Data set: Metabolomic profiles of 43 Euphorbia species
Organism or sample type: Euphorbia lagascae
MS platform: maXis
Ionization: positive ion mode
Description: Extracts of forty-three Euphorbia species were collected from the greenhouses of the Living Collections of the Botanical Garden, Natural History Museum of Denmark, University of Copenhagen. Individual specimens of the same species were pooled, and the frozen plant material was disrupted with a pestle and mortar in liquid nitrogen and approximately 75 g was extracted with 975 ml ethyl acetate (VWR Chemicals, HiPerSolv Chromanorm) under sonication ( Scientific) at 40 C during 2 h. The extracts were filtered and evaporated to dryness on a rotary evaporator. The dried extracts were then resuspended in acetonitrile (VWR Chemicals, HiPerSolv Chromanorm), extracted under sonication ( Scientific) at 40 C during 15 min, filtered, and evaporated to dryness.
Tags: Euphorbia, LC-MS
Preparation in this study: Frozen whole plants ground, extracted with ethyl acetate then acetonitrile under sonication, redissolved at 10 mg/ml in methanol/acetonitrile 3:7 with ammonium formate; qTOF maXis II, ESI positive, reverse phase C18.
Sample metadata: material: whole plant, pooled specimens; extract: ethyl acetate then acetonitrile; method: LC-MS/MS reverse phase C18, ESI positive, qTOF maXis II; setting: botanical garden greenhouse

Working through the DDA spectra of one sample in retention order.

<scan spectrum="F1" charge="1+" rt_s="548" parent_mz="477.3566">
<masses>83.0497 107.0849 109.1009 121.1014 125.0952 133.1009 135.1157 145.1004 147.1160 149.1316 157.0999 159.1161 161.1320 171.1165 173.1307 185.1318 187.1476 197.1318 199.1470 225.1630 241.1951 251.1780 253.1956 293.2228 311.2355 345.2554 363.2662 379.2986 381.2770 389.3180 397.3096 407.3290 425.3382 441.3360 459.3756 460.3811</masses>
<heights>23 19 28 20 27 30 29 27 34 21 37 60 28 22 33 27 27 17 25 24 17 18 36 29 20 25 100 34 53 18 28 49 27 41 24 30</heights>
<ion>"" "C8H11+" "C8H13+" "" "C8H13O+" "" "" "C11H13+" "" "" "C12H13+" "C12H15+" "" "C13H15+" "C13H17+" "C14H17+" "C14H19+" "C15H17+" "C15H19+" "C17H21+" "" "C19H23+" "" "" "" "C26H33+" "C26H35O+" "C27H39O+" "C26H37O2+" "" "" "" "" "" "" ""</ion>
</scan>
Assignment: Likely formula C29H48O5 ([M+H]+, ion C29H49O5+). Class: Steroids and steroid derivatives.

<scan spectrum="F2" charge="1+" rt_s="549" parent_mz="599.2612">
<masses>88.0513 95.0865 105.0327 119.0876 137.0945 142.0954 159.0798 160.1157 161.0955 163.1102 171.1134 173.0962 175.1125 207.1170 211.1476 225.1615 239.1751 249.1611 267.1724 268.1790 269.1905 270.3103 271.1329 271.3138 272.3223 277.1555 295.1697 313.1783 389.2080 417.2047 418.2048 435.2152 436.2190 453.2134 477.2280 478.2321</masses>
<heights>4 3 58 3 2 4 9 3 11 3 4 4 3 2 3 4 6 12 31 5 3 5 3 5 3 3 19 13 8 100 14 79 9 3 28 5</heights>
<ion>"" "" "C7H5O+" "" "" "" "C11H11O+" "" "C11H13O+" "" "" "" "" "" "" "" "" "C19H21+" "C19H23O+" "" "" "" "" "" "" "" "" "C20H25O3+" "C26H29O3+" "C27H29O4+" "" "C27H31O5+" "" "" "" ""</ion>
</scan>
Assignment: Ion formula C36H39O8+; adduct and structure open. This ion alone may not settle the call.

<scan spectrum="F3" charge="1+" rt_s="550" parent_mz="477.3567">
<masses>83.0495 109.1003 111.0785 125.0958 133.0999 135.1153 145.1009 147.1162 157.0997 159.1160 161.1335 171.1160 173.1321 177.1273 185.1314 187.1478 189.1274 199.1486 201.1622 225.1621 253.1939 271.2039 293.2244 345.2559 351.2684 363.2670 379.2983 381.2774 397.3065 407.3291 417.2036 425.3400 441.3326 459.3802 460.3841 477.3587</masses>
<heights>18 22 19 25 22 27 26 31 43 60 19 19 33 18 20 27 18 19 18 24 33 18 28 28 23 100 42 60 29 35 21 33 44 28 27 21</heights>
<ion>"" "C8H13+" "" "C8H13O+" "" "" "C11H13+" "" "C12H13+" "C12H15+" "" "C13H15+" "C13H17+" "" "C14H17+" "" "" "" "C15H21+" "C17H21+" "C19H25+" "C19H27O+" "" "C26H33+" "" "C26H35O+" "C27H39O+" "C26H37O2+" "C27H41O2+" "" "" "" "C29H45O3+" "" "" "C29H49O5+ precursor"</ion>
</scan>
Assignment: Likely formula C29H48O5 ([M+H]+, ion C29H49O5+). Class: Steroids and steroid derivatives.

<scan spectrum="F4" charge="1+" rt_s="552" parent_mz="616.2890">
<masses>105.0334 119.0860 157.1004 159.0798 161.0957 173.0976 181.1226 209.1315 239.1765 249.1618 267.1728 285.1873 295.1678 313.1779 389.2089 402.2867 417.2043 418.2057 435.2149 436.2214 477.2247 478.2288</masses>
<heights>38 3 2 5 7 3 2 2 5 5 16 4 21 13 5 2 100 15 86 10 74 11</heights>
<ion>"C7H5O+" "" "" "C11H11O+" "C11H13O+" "" "" "" "C18H23+" "C19H21+" "C19H23O+" "" "C20H23O2+" "C20H25O3+" "C26H29O3+" "" "C27H29O4+" "" "C27H31O5+" "" "C29H33O6+" ""</ion>
</scan>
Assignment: Likely formula C36H38O8 ([M+NH4]+, ion C36H42NO8+).

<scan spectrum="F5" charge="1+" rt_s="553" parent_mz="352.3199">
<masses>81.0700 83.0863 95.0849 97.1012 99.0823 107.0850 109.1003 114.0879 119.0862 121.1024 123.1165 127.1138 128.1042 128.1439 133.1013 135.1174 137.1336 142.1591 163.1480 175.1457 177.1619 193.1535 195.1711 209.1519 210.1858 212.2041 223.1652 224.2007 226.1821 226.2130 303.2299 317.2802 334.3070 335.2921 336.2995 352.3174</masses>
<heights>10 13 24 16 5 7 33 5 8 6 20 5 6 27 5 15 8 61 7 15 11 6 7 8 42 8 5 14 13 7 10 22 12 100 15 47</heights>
<ion>"C6H9+" "" "C7H11+" "C7H13+" "" "C8H11+" "C8H13+" "" "" "" "C9H15+" "" "" "" "" "" "" "" "" "" "C13H21+" "" "" "C13H21O2+" "" "" "" "" "" "" "" "C22H37O+" "C22H40NO+" "C22H39O2+" "" "C22H42NO2+ precursor"</ion>
</scan>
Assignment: Ion formula C22H42NO2+; adduct and structure open.

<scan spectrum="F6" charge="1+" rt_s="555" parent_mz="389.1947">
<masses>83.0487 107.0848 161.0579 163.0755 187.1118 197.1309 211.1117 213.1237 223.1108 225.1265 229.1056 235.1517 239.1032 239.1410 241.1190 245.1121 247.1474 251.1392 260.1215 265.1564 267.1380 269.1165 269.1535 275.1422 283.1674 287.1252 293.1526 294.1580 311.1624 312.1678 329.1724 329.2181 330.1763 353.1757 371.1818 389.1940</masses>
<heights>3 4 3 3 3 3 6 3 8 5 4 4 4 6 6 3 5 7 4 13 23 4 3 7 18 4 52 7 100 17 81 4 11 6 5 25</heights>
<ion>"" "" "" "" "" "" "" "" "C16H15O+" "C16H17O+" "C11H17O5+" "" "" "C17H19O+" "" "" "C19H19+" "" "" "C19H21O+" "" "" "" "C20H19O+" "C19H23O2+" "" "C20H21O2+" "" "C20H23O3+" "" "C20H25O4+" "" "" "" "C22H27O5+" "C22H29O6+ precursor"</ion>
</scan>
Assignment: Likely formula C22H28O6 ([M+H]+, ion C22H29O6+).

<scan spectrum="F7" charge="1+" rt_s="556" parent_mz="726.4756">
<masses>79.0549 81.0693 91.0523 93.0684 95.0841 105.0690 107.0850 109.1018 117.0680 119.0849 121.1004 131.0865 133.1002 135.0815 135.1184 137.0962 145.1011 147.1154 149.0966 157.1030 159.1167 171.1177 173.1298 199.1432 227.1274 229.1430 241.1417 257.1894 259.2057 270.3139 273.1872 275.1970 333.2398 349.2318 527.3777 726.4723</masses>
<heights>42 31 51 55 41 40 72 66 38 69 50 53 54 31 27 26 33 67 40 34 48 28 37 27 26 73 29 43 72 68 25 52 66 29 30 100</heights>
<ion>"" "C6H9+" "" "C7H9+" "C7H11+" "C8H9+" "C8H11+" "" "C9H9+" "C9H11+" "" "" "" "" "" "" "" "" "" "" "" "" "" "" "C15H17NO+•" "C15H19NO+•" "C13H21O4+" "C18H25O+" "" "C18H40N+" "" "C18H27O2+" "C21H33O3+" "" "" "C39H68NO11+ precursor"</ion>
</scan>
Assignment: Ion formula C39H68NO11+; adduct and structure open.

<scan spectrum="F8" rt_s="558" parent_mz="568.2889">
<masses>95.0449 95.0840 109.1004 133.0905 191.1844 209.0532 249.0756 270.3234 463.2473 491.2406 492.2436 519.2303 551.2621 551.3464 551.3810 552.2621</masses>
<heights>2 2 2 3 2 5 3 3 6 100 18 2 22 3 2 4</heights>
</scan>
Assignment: Not annotated.

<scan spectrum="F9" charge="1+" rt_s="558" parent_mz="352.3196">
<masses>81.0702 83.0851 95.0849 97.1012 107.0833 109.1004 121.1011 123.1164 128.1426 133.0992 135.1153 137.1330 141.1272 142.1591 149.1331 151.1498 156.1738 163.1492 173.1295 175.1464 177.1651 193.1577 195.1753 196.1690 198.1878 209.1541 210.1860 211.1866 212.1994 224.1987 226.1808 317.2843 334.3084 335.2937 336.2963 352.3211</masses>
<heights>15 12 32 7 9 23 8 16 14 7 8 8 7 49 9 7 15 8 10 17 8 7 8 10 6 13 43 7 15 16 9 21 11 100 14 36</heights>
<ion>"C6H9+" "C6H11+" "C7H11+" "C7H13+" "" "C8H13+" "" "C9H15+" "C8H18N+" "" "" "" "C9H17O+" "" "" "" "C10H22N+" "" "" "C13H19+" "" "C13H21O+" "" "C12H22NO+" "" "" "" "" "C13H26NO+" "C14H26NO+" "" "" "C22H40NO+" "C22H39O2+" "" "C22H42NO2+ precursor"</ion>
</scan>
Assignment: Ion formula C22H42NO2+; adduct and structure open.

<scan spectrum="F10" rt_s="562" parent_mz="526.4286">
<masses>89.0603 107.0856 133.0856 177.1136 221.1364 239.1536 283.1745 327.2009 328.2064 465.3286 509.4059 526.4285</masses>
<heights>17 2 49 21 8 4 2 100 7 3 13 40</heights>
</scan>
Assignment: No annotation.

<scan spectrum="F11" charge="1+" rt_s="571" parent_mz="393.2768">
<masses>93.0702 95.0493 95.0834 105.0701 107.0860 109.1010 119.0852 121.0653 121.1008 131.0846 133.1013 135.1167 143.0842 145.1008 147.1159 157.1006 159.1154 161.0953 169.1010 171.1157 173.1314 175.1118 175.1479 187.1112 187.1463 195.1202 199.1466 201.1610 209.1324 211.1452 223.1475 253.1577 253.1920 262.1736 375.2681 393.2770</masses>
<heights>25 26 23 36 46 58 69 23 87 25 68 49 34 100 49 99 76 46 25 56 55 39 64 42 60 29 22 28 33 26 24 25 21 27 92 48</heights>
<ion>"" "C6H7O+" "" "" "" "C8H13+" "C9H11+" "" "" "C10H11+" "" "" "C11H11+" "C11H13+" "" "C12H13+" "C12H15+" "C11H13O+" "" "C13H15+" "C13H17+" "" "" "C13H15O+" "C14H19+" "" "C15H19+" "" "" "" "C17H19+" "C18H21O+" "C19H25+" "" "" "C27H37O2+ precursor"</ion>
</scan>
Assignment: Ion formula C27H37O2+; adduct and structure open.

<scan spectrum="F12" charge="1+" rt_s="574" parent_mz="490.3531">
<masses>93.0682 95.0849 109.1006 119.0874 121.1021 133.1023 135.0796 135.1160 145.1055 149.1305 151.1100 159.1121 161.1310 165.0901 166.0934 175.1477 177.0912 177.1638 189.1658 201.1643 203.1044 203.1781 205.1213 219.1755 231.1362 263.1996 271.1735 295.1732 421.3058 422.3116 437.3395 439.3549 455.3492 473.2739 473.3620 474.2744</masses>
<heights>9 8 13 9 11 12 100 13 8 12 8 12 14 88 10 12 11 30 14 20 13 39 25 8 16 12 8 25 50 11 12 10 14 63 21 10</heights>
<ion>"C7H9+" "C7H11+" "C8H13+" "" "" "" "C9H11O+" "" "" "" "C10H15O+" "" "" "C10H13O2+" "" "C13H19+" "" "" "" "" "C13H15O2+" "C15H23+" "C13H17O2+" "" "C15H19O2+" "C17H27O2+" "" "" "" "" "" "" "" "" "" ""</ion>
</scan>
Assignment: Likely formula C29H44O5 ([M+NH4]+, ion C29H48NO5+).

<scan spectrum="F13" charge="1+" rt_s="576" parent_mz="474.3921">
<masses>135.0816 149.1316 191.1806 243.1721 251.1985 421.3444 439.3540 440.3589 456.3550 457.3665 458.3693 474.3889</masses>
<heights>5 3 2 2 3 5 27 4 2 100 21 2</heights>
<ion>"" "" "" "" "" "C30H45O+" "C30H47O2+" "" "" "C30H49O3+" "" "C30H52NO3+ precursor"</ion>
</scan>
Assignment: Ion formula C30H52NO3+; adduct and structure open.

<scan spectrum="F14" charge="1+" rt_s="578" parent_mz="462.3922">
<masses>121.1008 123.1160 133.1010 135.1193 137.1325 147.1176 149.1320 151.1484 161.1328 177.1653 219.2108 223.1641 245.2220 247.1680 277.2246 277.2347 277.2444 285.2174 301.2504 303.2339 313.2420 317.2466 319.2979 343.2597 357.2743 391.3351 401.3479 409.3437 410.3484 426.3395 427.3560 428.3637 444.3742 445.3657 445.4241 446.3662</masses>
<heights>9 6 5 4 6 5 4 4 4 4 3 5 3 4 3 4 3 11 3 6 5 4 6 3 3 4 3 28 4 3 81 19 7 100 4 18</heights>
<ion>"" "C9H15+" "" "" "" "" "" "" "" "" "" "" "" "C16H23O2+" "" "" "" "" "" "" "" "" "C22H39O+" "" "" "C29H43+" "" "C29H45O+" "" "" "C29H47O2+" "C29H48O2+•" "" "C29H49O3+" "" ""</ion>
</scan>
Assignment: Ion formula C29H52NO3+; adduct and structure open.

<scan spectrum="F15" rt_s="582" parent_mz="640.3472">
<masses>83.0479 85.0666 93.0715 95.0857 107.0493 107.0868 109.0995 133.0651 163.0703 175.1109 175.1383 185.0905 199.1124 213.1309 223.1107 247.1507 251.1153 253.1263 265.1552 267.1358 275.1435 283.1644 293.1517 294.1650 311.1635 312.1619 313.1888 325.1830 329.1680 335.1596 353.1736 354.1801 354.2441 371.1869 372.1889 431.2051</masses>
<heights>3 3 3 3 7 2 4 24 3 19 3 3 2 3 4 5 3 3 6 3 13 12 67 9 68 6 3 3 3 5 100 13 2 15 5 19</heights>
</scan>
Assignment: Unknown.

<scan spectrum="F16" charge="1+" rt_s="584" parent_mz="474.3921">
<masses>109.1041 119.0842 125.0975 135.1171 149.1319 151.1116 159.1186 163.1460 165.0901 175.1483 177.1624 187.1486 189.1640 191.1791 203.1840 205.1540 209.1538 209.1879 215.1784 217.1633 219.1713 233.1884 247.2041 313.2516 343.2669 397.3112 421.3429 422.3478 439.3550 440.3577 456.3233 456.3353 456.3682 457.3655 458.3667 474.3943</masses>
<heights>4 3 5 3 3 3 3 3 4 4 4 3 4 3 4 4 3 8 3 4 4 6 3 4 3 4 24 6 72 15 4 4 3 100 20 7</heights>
<ion>"" "" "" "" "" "" "" "" "C10H13O2+" "" "" "" "" "" "" "" "" "C14H25O+" "" "" "" "C16H25O+" "" "" "" "" "C30H45O+" "" "C30H47O2+" "" "" "" "" "C30H49O3+" "" "C30H52NO3+ precursor"</ion>
</scan>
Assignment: Likely formula C30H48O3 ([M+NH4]+, ion C30H52NO3+).

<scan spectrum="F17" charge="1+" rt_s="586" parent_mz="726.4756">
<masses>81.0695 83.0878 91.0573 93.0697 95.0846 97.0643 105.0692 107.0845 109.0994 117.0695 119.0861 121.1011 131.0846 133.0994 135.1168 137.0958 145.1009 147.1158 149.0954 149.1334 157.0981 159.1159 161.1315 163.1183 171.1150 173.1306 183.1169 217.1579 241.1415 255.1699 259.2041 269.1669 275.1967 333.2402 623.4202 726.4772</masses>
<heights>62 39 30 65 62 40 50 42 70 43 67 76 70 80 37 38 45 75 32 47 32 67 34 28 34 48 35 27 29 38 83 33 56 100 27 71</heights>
<ion>"C6H9+" "" "" "C7H9+" "C7H11+" "C6H9O+" "C8H9+" "C8H11+" "C8H13+" "C9H9+" "" "" "C10H11+" "" "" "C9H13O+" "C11H13+" "" "C10H13O+" "" "" "C12H15+" "" "" "C13H15+" "C13H17+" "" "C15H21O+" "C13H21O4+" "" "C18H27O+" "" "" "C21H33O3+" "" "C39H68NO11+ precursor"</ion>
</scan>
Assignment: Level 4: C39H68NO11+.

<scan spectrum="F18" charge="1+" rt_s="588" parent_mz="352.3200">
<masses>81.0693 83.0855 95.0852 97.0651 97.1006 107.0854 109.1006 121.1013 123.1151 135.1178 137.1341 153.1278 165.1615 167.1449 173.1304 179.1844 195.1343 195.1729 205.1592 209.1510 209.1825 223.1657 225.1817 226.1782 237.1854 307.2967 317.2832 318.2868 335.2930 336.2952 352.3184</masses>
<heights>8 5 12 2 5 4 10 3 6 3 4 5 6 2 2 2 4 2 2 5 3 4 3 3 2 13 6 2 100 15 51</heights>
<ion>"C6H9+" "C6H11+" "C7H11+" "" "C7H13+" "" "C8H13+" "" "C9H15+" "" "" "" "C12H21+" "" "" "" "" "" "" "C13H21O2+" "" "" "" "" "" "C21H39O+" "C22H37O+" "" "C22H39O2+" "" "C22H42NO2+ precursor"</ion>
</scan>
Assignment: Ion formula C22H42NO2+; adduct and structure open.
